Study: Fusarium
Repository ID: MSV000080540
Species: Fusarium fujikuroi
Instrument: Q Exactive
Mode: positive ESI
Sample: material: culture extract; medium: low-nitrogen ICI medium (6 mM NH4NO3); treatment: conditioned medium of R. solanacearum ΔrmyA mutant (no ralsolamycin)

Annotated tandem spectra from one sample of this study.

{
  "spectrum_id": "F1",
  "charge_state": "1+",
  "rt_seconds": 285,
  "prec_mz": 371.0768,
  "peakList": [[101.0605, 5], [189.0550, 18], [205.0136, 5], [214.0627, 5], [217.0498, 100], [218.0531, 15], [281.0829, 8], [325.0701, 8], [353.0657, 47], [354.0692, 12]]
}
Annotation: Formula only (level 4): ion C19H15O8+; adduct uncertain.
Annotated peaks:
189.0550 C11H9O3+
217.0498 C12H9O4+
281.0829 C17H13O4+
353.0657 C19H13O7+

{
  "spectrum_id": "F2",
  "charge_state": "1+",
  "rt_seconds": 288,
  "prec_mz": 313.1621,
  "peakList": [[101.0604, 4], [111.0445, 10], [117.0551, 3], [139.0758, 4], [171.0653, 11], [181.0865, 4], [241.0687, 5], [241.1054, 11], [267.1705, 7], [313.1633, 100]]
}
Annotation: C14H26NaO6+; most likely C14H26O6 as [M+Na]+. No structure assigned.
Annotated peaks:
101.0604 C5H9O2+
111.0445 C6H7O2+
117.0551 C5H9O3+
139.0758 C8H11O2+
171.0653 C8H11O4+
241.0687 C9H14NaO6+
241.1054 C10H18NaO5+

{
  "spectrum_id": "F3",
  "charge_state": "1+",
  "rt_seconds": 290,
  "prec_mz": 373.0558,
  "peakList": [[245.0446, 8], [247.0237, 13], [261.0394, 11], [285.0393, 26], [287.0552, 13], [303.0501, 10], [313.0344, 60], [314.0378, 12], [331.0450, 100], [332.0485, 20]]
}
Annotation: Ion formula probably C18H13O9+.
Annotated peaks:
245.0446 C13H9O5+
247.0237 C12H7O6+
261.0394 C13H9O6+
285.0393 C15H9O6+
287.0552 C15H11O6+
303.0501 C15H11O7+
313.0344 C16H9O7+
331.0450 C16H11O8+

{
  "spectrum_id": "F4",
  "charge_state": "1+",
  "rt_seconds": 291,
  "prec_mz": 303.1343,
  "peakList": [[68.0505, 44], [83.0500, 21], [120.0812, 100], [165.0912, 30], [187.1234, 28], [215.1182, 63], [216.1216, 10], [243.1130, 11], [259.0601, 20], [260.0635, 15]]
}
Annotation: C16H19N2O4+; most likely C16H18N2O4 as [M+H]+. No structure assigned. Likely class: Carboxylic acids and derivatives.
Annotated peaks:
68.0505 C4H6N+
83.0500 C5H7O+
120.0812 C8H10N+
165.0912 C10H13O2+
187.1234 C12H15N2+
215.1182 C13H15N2O+
243.1130 C14H15N2O2+

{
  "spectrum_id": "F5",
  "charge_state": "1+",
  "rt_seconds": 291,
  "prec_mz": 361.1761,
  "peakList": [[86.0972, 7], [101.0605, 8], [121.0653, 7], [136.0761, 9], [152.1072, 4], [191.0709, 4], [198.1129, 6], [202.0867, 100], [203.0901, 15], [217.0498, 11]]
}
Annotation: Ion formula probably C19H25N2O5+.
Annotated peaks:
86.0972 C5H12N+
101.0605 C5H9O2+
121.0653 C8H9O+
136.0761 C8H10NO+
198.1129 C10H16NO3+
202.0867 C12H12NO2+
217.0498 C12H9O4+

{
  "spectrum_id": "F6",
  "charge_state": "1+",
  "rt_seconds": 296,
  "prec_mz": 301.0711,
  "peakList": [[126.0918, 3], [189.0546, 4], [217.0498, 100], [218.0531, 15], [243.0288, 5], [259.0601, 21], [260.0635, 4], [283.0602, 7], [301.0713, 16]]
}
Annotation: Ion formula probably C16H13O6+.
Annotated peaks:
217.0498 C12H9O4+
243.0288 C13H7O5+
259.0601 C14H11O5+
283.0602 C16H11O5+
301.0713 precursor

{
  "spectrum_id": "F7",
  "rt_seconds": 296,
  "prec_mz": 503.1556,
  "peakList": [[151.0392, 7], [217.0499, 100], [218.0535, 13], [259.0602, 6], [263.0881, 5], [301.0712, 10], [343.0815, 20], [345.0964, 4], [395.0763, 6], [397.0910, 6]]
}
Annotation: No annotation.

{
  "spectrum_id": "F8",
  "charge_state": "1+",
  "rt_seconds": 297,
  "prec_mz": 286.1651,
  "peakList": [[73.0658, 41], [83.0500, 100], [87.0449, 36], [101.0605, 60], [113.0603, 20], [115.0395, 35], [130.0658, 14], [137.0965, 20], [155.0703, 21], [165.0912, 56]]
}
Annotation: Precursor ion composition C14H24NO5+; no structure assigned.
Annotated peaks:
73.0658 C4H9O+
83.0500 C5H7O+
87.0449 C4H7O2+
101.0605 C5H9O2+
113.0603 C6H9O2+
115.0395 C5H7O3+
137.0965 C9H13O+
155.0703 C8H11O3+
165.0912 C10H13O2+

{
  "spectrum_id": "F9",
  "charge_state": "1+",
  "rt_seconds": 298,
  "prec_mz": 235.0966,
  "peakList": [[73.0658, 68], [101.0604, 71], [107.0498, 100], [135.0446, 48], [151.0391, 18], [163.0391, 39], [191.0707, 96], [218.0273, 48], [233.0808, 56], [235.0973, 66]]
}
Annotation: Ion formula probably C13H15O4+.
Annotated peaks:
73.0658 C4H9O+
101.0604 C5H9O2+
107.0498 C7H7O+
135.0446 C8H7O2+
151.0391 C8H7O3+
163.0391 C9H7O3+
191.0707 C11H11O3+
235.0973 precursor

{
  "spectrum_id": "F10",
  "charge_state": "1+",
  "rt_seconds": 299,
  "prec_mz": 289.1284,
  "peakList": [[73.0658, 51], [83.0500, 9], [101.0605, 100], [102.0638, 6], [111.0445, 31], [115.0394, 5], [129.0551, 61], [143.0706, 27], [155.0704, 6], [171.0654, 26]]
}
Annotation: Formula C13H20O7 ([M+H]+), rings plus double bonds: 4. No structure assigned.
Annotated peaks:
73.0658 C4H9O+
83.0500 C5H7O+
101.0605 C5H9O2+
111.0445 C6H7O2+
115.0394 C5H7O3+
129.0551 C6H9O3+
143.0706 C7H11O3+
155.0704 C8H11O3+
171.0654 C8H11O4+

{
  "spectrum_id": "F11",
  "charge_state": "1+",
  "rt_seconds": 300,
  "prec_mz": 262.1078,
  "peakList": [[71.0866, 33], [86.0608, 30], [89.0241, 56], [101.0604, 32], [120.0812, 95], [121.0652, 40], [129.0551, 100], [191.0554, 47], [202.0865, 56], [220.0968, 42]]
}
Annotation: Ion formula probably C14H16NO4+.
Annotated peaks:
71.0866 C5H11+
86.0608 C4H8NO+
89.0241 C3H5O3+
101.0604 C5H9O2+
120.0812 C8H10N+
121.0652 C8H9O+
129.0551 C6H9O3+
202.0865 C12H12NO2+
220.0968 C12H14NO3+

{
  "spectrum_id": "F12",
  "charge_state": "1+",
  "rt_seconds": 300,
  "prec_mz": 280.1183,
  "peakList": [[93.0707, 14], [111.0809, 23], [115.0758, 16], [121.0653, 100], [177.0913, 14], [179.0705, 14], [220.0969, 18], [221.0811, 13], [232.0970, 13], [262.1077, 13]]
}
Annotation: Ion formula probably C14H18NO5+. This ion alone may not settle the call.
Annotated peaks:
93.0707 C7H9+
111.0809 C7H11O+
115.0758 C6H11O2+
121.0653 C8H9O+
177.0913 C11H13O2+
179.0705 C10H11O3+
220.0969 C12H14NO3+
221.0811 C12H13O4+
232.0970 C13H14NO3+
262.1077 C14H16NO4+
